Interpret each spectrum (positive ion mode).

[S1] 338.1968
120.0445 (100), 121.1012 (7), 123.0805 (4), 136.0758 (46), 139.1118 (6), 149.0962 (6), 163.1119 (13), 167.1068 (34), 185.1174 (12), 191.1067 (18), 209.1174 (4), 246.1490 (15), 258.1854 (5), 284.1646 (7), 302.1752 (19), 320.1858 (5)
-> Fragments: 167.1068 C10H15O2+, 136.0758 C8H10NO+, 120.0445 C7H6NO+. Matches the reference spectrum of 9-(4-Aminophenyl)-3,7-dihydroxy-2,4,6-trimethyl-9-oxo-nonanoic acid. Formula C18H27NO5, ion [M+H]+, structure CC(CC(C)C(O)C(C)C(=O)O)C(O)CC(=O)c1ccc(N)cc1. tR 223 s.

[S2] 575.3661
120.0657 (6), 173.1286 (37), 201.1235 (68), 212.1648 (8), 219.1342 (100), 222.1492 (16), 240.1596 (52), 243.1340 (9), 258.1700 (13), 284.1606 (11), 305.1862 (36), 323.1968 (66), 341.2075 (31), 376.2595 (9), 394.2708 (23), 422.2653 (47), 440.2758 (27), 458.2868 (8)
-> Fragment formulas: 323.1968 C17H27N2O4+, 240.1596 C13H22NO3+, 219.1342 C9H19N2O4+. Likely formula C27H50N4O9 ([M+H]+, ion C27H51N4O9+). tR 225 s.

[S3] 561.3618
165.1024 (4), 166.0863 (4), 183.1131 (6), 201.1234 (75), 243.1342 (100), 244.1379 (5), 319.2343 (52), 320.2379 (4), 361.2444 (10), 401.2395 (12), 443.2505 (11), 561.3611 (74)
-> Main product ions: 443.2505 C20H35N4O7+, 401.2395 C18H33N4O6+, 319.2343 C14H31N4O4+, 243.1342 C11H19N2O4+. [M+H]+, C25H48N6O8, C(N)CCCCN(O)C(=O)CCC(=O)NCCCCCN(O)C(=O)CCC(=O)NCCCCCN(O)C(C)=O, deferoxamine [level 2]. (Carboxylic acids and derivatives). tR 228 s.

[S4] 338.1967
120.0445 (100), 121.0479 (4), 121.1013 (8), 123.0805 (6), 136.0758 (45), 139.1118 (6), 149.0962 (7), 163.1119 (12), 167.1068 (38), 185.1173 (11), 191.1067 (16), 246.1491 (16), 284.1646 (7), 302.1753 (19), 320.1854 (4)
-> Assigned ions: 302.1753 C18H24NO3+, 167.1068 C10H15O2+, 136.0758 C8H10NO+, 120.0445 C7H6NO+. Putatively 9-(4-Aminophenyl)-3,7-dihydroxy-2,4,6-trimethyl-9-oxo-nonanoic acid (C18H27NO5, [M+H]+): CC(CC(C)C(O)C(C)C(=O)O)C(O)CC(=O)c1ccc(N)cc1. tR 230 s.

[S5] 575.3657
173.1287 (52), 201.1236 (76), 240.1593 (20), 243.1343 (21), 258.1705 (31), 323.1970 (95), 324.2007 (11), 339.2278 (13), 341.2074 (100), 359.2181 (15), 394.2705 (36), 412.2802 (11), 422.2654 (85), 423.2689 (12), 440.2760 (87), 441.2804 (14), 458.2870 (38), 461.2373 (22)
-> Fragment formulas: 440.2760 C22H38N3O6+, 341.2074 C17H29N2O5+, 323.1970 C17H27N2O4+. Likely formula C27H50N4O9 ([M+H]+, ion C27H51N4O9+). tR 231 s.

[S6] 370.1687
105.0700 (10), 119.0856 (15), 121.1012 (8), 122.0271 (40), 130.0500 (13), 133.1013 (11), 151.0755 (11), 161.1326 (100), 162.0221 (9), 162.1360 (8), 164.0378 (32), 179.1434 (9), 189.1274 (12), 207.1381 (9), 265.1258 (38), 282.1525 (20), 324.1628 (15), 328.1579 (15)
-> Fragments: 265.1258 C15H21O2S+, 161.1326 C12H17+, 122.0271 C3H8NO2S+. Likely formula C18H27NO5S ([M+H]+, ion C18H28NO5S+). Class: Carboxylic acids and derivatives. tR 233 s.

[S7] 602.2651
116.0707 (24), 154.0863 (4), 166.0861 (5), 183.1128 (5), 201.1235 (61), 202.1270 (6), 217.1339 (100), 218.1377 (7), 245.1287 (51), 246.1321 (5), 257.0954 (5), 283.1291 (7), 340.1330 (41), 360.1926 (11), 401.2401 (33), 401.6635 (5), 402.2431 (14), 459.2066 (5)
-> Main product ions: 340.1330 C15H22N3O4S+, 245.1287 C14H17N2O2+, 217.1339 C13H17N2O+. Likely formula C29H39N5O7S ([M+H]+, ion C29H40N5O7S+). tR 234 s.
Ranked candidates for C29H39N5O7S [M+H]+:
  22% CSCCC(NC(=O)C1CCC(=O)N1)C(=O)N1CCCC1C(=O)NC(Cc1ccccc1)C(=O)N1CCCC1C(=O)O (in silico)
  78% something else

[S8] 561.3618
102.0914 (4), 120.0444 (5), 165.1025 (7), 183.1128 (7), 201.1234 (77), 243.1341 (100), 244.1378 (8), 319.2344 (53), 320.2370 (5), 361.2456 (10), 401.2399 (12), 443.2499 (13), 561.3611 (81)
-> Main product ions: 443.2499 C20H35N4O7+, 319.2344 C14H31N4O4+, 243.1341 C11H19N2O4+. Putatively deferoxamine (C25H48N6O8, [M+H]+): CC(=O)N(O)CCCCCNC(=O)CCC(=O)N(O)CCCCCNC(=O)CCC(=O)N(O)CCCCCN. tR 237 s.

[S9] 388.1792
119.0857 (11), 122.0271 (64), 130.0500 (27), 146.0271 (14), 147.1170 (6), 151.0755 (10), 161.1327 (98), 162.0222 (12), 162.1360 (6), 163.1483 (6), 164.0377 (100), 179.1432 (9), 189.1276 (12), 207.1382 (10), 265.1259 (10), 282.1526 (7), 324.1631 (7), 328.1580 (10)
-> Fragments: 164.0377 C5H10NO3S+, 161.1327 C12H17+, 122.0271 C3H8NO2S+. Likely formula C18H29NO6S ([M+H]+, ion C18H30NO6S+). Class: Carboxylic acids and derivatives. tR 239 s.

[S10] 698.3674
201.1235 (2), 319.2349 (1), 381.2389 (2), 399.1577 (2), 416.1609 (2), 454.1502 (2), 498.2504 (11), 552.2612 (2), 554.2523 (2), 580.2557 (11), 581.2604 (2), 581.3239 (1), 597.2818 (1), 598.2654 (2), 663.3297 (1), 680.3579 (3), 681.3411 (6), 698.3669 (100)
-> Assigned ions: 681.3411 C35H46FN6O7+, 680.3579 C35H47FN7O6+, 663.3297 C35H44FN6O6+, 598.2654 C30H37FN5O7+, 580.2557 C30H35FN5O6+, 554.2523 C27H33FN7O5+. Precursor ion composition C35H49FN7O7+; no structure assigned. tR 240 s.

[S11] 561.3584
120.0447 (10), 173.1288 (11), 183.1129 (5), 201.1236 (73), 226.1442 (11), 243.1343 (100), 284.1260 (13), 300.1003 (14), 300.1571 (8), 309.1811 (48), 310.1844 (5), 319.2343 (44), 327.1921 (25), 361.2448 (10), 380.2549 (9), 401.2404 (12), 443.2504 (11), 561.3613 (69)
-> Assigned ions: 319.2343 C14H31N4O4+, 243.1343 C11H19N2O4+. Level 3: C25H48N6O8 | [M+H]+ | deferoxamine or isomer | C(=O)(CCC(=O)NCCCCCN(O)C(C)=O)N(O)CCCCCNC(=O)CCC(=O)N(O)CCCCCN. tR 256 s.

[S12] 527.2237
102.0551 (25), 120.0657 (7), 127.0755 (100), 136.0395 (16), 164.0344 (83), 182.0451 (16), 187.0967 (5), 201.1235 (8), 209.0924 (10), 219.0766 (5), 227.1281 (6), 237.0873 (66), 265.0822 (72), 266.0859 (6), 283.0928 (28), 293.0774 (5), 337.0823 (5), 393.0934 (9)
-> Peaks explained: 283.0928 C12H15N2O6+, 265.0822 C12H13N2O5+, 237.0873 C11H13N2O4+, 164.0344 C8H6NO3+, 127.0755 C7H11O2+, 102.0551 C4H8NO2+. Likely formula C24H34N2O11 ([M+H]+, ion C24H35N2O11+). tR 256 s.

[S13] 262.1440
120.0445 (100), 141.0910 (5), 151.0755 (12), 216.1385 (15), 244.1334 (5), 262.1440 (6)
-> Main product ions: 216.1385 C14H18NO+, 151.0755 C9H11O2+, 141.0910 C8H13O2+, 120.0445 C7H6NO+. The ion is C15H20NO3+. tR 258 s.

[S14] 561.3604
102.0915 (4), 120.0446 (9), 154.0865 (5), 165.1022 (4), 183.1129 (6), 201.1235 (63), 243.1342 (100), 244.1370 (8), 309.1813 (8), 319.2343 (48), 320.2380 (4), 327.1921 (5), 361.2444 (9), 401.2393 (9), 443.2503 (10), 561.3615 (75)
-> Assigned ions: 443.2503 C20H35N4O7+, 401.2393 C18H33N4O6+, 361.2444 C16H33N4O5+, 319.2343 C14H31N4O4+, 243.1342 C11H19N2O4+, 183.1129 C9H15N2O2+. Neutral formula C25H48N6O8 ([M+H]+); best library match deferoxamine, SMILES CC(=O)N(O)CCCCCNC(=O)CCC(=O)N(O)CCCCCNC(=O)CCC(=O)N(O)CCCCCN. Class: Organic acids and derivatives / Carboxylic acids and derivatives. tR 259 s.

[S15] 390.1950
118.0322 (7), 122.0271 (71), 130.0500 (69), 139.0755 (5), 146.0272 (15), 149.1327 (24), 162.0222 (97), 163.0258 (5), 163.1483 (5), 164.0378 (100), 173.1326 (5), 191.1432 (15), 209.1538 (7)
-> Main product ions: 164.0378 C5H10NO3S+, 162.0222 C5H8NO3S+. Likely formula C18H31NO6S ([M+H]+, ion C18H32NO6S+). Class: Carboxylic acids and derivatives. tR 260 s.

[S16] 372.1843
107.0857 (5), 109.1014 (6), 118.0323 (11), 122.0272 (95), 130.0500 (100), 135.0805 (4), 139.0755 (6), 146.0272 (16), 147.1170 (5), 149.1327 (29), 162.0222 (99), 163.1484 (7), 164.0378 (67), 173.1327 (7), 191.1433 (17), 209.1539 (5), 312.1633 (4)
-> Likely formula C18H29NO5S ([M+H]+, ion C18H30NO5S+). tR 260 s.

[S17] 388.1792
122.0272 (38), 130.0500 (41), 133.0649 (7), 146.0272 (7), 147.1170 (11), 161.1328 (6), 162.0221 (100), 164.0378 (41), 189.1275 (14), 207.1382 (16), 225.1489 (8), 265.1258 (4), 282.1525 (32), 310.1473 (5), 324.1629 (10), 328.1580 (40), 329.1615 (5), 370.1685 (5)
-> Fragment formulas: 164.0378 C5H10NO3S+, 162.0221 C5H8NO3S+, 130.0500 C5H8NO3+. The ion is C18H30NO6S+. tR 270 s.

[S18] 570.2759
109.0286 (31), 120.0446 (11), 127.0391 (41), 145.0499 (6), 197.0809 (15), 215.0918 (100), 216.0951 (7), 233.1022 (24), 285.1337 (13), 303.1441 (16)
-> Likely formula C24H40O14 ([M+NH4]+, ion C24H44NO14+). tR 270 s.

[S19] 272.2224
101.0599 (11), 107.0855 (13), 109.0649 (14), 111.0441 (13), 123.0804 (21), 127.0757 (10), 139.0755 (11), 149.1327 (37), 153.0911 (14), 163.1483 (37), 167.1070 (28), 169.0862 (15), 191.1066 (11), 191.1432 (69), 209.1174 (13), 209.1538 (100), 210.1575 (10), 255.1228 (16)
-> Fragment formulas: 209.1538 C13H21O2+, 191.1432 C13H19O+, 163.1483 C12H19+, 149.1327 C11H17+, 123.0804 C8H11O+, 109.0649 C7H9O+. Likely formula C15H26O3 ([M+NH4]+, ion C15H30NO3+). tR 270 s.

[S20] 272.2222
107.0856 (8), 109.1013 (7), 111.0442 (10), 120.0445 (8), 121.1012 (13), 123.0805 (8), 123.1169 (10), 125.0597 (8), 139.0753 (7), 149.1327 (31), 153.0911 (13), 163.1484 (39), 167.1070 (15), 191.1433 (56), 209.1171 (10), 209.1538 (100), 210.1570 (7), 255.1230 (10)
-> Fragment formulas: 209.1538 C13H21O2+, 191.1433 C13H19O+. Likely formula C15H26O3 ([M+NH4]+, ion C15H30NO3+). tR 276 s.

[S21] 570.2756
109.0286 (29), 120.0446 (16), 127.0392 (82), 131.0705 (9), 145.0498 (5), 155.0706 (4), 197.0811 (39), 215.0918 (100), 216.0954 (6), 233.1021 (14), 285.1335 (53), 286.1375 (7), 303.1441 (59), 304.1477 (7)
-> Fragment formulas: 215.0918 C10H15O5+, 127.0392 C6H7O3+. Likely formula C24H40O14 ([M+NH4]+, ion C24H44NO14+). tR 276 s.

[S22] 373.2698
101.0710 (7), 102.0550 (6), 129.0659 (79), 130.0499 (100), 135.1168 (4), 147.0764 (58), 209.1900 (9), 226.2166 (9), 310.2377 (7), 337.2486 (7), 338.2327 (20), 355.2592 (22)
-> Likely formula C19H36N2O5 ([M+H]+, ion C19H37N2O5+). tR 279 s.

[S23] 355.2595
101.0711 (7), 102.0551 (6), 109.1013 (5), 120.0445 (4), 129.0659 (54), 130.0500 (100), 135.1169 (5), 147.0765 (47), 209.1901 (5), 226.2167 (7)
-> Peaks explained: 226.2167 C14H28NO+, 147.0765 C5H11N2O3+, 130.0500 C5H8NO3+, 129.0659 C5H9N2O2+. Likely formula C19H34N2O4 ([M+H]+, ion C19H35N2O4+). Class: Carboxylic acids and derivatives. tR 284 s.

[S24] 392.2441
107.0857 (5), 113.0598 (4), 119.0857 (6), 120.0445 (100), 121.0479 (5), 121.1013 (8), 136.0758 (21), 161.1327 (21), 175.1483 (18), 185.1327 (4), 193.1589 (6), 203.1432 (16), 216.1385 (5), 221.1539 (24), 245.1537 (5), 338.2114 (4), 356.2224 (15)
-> Assigned ions: 221.1539 C14H21O2+, 203.1432 C14H19O+, 175.1483 C13H19+, 161.1327 C12H17+, 136.0758 C8H10NO+, 120.0445 C7H6NO+. Likely formula C22H33NO5 ([M+H]+, ion C22H34NO5+). tR 284 s.

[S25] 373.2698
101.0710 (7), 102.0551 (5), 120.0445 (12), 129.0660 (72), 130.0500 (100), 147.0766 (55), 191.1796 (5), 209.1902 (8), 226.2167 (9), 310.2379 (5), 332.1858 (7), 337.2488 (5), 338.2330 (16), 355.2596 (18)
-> Peaks explained: 130.0500 C5H8NO3+, 129.0660 C5H9N2O2+. Likely formula C19H36N2O5 ([M+H]+, ion C19H37N2O5+). Class: Carboxylic acids and derivatives. tR 284 s.

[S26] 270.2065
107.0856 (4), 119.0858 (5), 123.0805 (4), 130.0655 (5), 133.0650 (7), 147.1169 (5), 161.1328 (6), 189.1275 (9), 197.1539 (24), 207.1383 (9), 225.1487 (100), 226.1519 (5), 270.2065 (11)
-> The ion is C15H28NO3+. tR 288 s.

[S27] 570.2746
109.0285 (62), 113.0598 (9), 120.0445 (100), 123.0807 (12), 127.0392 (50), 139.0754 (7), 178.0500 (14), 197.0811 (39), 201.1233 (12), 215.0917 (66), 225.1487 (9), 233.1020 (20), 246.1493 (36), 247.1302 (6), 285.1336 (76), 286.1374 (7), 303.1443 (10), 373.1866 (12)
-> Fragments: 285.1336 C14H21O6+, 215.0917 C10H15O5+, 109.0285 C6H5O2+. The ion is C24H44NO14+. tR 290 s.

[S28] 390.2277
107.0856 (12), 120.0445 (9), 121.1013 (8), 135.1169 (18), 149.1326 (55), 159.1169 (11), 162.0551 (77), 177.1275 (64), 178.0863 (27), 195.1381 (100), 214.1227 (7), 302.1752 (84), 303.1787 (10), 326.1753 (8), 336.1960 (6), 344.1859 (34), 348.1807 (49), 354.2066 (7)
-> The ion is C22H32NO5+. tR 293 s.

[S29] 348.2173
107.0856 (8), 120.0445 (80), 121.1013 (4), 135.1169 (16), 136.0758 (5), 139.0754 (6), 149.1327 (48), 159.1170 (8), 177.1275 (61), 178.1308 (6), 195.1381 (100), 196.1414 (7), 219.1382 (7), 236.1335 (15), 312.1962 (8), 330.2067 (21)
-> Main product ions: 195.1381 C12H19O2+, 177.1275 C12H17O+, 120.0445 C7H6NO+. Likely formula C20H29NO4 ([M+H]+, ion C20H30NO4+). tR 293 s.

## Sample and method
Source: Streptomyces sp.
Acquired on: Q Exactive
This injection: material: culture extract; extract: methanol; medium: ISP-2 agar; method: C18 reversed phase, positive mode DDA, Q Exactive; time: 14 days
Title: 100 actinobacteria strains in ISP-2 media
